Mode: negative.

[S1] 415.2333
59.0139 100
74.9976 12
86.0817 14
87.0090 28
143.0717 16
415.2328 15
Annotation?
Ion formula C21H35O8-; adduct and structure open. Confidence 0.98. Elutes at 17.4 min. Collision energy 30.
Peak assignments: 415.2328 precursor; 143.0717 C7H11O3-; 87.0090 C3H3O3-; 59.0139 C2H3O2-

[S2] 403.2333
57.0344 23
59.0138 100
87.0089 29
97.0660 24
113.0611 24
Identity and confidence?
Ion formula C20H35O8-; adduct and structure open. Confidence 0.98. Elutes at 17.4 min. Collision energy 30.
Peak assignments: 113.0611 C6H9O2-; 97.0660 C6H9O-; 87.0089 C3H3O3-; 59.0138 C2H3O2-; 57.0344 C3H5O-

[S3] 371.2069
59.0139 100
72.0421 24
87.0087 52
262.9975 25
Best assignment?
Ion formula C19H31O7-; adduct and structure open. Confidence 0.93. Elutes at 17.4 min. Collision energy 30.
Peak assignments: 87.0087 C3H3O3-; 59.0139 C2H3O2-

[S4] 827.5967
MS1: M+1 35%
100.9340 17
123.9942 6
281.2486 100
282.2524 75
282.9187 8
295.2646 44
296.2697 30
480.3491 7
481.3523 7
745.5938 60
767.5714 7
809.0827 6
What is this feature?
Unknown. Elutes at 17.4 min. Collision energy 30.

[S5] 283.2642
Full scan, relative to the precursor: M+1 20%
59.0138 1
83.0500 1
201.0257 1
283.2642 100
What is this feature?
Ion formula C18H35O2-; adduct and structure open. Confidence 0.97. Elutes at 17.4 min. Collision energy 30.
Peak assignments: 283.2642 precursor; 83.0500 C5H7O-; 59.0138 C2H3O2-

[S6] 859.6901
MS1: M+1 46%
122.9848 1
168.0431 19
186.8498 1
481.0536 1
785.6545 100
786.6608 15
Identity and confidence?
[M+CH3COO]- of SM 41:1;O2, C46H93N2O6P. Confidence 0.97. Elutes at 17.4 min. Collision energy 30.
Peak assignments: 785.6545 C45H90N2O6P- (C3H6O2 lost); 168.0431 C4H11NO4P-

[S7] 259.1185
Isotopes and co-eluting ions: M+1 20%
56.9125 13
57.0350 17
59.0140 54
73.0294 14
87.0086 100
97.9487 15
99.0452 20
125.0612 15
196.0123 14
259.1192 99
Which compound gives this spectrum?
Ion formula C12H19O6-; adduct and structure open. Confidence 1.00. Elutes at 17.4 min. Collision energy 30.
Peak assignments: 259.1192 precursor; 125.0612 C7H9O2- (C5H10O4 lost); 99.0452 C5H7O2- (C7H12O4 lost); 87.0086 C3H3O3- (C9H16O3 lost); 73.0294 C3H5O2- (C9H14O4 lost); 59.0140 C2H3O2-; 57.0350 C3H5O-

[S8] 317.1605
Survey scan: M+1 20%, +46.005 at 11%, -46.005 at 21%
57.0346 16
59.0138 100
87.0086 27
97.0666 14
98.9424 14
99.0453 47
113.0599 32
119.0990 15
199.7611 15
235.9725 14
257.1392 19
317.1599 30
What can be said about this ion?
Ion formula C15H25O7-; adduct and structure open. Confidence 0.92. Elutes at 17.4 min. Collision energy 30.
Peak assignments: 317.1599 precursor; 257.1392 C13H21O5- (C2H4O2 lost); 113.0599 C6H9O2-; 99.0453 C5H7O2-; 97.0666 C6H9O-; 87.0086 C3H3O3-; 59.0138 C2H3O2-; 57.0346 C3H5O-

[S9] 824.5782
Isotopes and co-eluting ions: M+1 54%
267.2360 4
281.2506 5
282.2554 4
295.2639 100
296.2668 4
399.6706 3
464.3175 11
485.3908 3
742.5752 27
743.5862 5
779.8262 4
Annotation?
No annotation. Elutes at 17.4 min. Collision energy 30.

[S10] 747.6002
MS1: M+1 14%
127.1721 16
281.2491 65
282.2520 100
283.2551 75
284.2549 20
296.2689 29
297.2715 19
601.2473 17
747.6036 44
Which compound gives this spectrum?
Not annotated. Elutes at 17.4 min. Collision energy 30.

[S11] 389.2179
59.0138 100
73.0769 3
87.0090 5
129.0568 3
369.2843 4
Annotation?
Ion formula C19H33O8-; adduct and structure open. Confidence 0.95. Elutes at 17.4 min. Collision energy 30.
Peak assignments: 87.0090 C3H3O3-; 59.0138 C2H3O2-

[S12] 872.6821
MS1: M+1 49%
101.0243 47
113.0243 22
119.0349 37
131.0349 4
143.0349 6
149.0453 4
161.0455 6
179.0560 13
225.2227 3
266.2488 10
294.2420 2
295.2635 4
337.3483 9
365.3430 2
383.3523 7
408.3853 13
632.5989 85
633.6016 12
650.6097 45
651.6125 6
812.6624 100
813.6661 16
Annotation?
Ion C49H94NO11-, likely [M+CH3COO]- of C47H91NO9; structure open. Confidence 0.99. Elutes at 17.4 min. Collision energy 30.
Peak assignments: 812.6624 C47H90NO9- (C2H4O2 lost); 650.6097 C41H80NO4-; 632.5989 C41H78NO3-; 408.3853 C26H50NO2-; 383.3523 C24H47O3-; 337.3483 C23H45O-; 295.2635 C19H35O2-; 266.2488 C17H32NO-; 179.0560 C6H11O6-; 161.0455 C6H9O5-; 143.0349 C6H7O4-; 131.0349 C5H7O4-; 119.0349 C4H7O4-; 113.0243 C5H5O3-; 101.0243 C4H5O3-

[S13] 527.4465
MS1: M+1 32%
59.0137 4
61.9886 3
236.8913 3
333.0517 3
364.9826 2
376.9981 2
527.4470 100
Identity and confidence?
No annotation. Elutes at 17.4 min. Collision energy 30.

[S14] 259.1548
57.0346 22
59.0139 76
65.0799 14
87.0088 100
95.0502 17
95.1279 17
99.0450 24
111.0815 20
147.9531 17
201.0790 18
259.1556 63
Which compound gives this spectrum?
Ion formula C13H23O5-; adduct and structure open. Confidence 1.00. Elutes at 17.5 min. Collision energy 30.
Peak assignments: 259.1556 precursor; 111.0815 C7H11O- (C6H12O4 lost); 99.0450 C5H7O2- (C8H16O3 lost); 95.0502 C6H7O- (C7H16O4 lost); 87.0088 C3H3O3- (C10H20O2 lost); 59.0139 C2H3O2-; 57.0346 C3H5O-

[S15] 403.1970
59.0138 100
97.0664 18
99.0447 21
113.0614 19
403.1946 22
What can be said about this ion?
Ion formula C19H31O9-; adduct and structure open. Confidence 0.99. Elutes at 17.5 min. Collision energy 30.
Peak assignments: 403.1946 precursor; 113.0614 C6H9O2-; 99.0447 C5H7O2-; 97.0664 C6H9O-; 59.0138 C2H3O2-

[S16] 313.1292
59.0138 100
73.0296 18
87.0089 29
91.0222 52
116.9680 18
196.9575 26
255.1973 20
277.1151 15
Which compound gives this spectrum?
Ion formula C15H21O7-; adduct and structure open. This ion alone may not settle the call. Confidence 0.96. Elutes at 17.5 min. Collision energy 30.
Peak assignments: 87.0089 C3H3O3-; 73.0296 C3H5O2-; 59.0138 C2H3O2-

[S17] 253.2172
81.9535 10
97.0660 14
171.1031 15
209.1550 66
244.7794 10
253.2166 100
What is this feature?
Ion formula C16H29O2-; adduct and structure open. May be an in-source fragment. Confidence 1.00. Elutes at 17.5 min. Collision energy 30.
Peak assignments: 253.2166 precursor; 209.1550 C13H21O2- (C3H8 lost); 97.0660 C6H9O- (C10H20O lost)

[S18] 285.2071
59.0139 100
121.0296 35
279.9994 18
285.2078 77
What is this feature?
Ion formula C16H29O4-; adduct and structure open. Confidence 0.94. Elutes at 17.5 min. Collision energy 30.
Peak assignments: 285.2078 precursor; 121.0296 C7H5O2- (C9H24O2 lost); 59.0139 C2H3O2-

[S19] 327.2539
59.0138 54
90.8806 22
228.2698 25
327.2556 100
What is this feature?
Ion formula C19H35O4-; adduct and structure open. Confidence 0.93. Elutes at 17.5 min. Collision energy 30.
Peak assignments: 327.2556 precursor; 59.0138 C2H3O2-

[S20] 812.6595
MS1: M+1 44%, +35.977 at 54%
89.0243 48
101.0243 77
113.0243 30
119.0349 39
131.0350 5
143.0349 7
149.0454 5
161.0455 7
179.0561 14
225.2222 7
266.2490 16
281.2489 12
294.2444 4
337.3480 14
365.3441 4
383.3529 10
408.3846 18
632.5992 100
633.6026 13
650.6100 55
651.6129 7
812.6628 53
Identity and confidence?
[M-H]- of HexCer 41:1;O3, C47H91NO9. Confidence 0.98. Elutes at 17.5 min. Collision energy 30.
Peak assignments: 812.6628 precursor; 650.6100 C41H80NO4- (C6H10O5 lost); 632.5992 C41H78NO3- (C6H12O6 lost); 408.3846 C26H50NO2-; 383.3529 C24H47O3-; 337.3480 C23H45O-; 294.2444 C18H32NO2-; 281.2489 C18H33O2-; 266.2490 C17H32NO-; 225.2222 C15H29O-; 179.0561 C6H11O6-; 161.0455 C6H9O5-; 149.0454 C5H9O5-; 143.0349 C6H7O4-; 131.0350 C5H7O4-; 119.0349 C4H7O4-; 113.0243 C5H5O3-; 101.0243 C4H5O3-; 89.0243 C3H5O3-

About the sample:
Organism or sample type: Caenorhabditis elegans
MS platform: Thermo Orbitrap ID-X Tribrid
Preparation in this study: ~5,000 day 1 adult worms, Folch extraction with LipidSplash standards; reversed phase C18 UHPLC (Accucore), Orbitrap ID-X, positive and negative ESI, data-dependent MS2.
Run details: material: whole worms (day 1 adults); medium: NGM plates with OP50, 51 mM NaCl; time: day 1 adult; method: negative mode lipidomics, C18; genotype: osm-8(dr170) ptr-23(dr180) double mutant
Title: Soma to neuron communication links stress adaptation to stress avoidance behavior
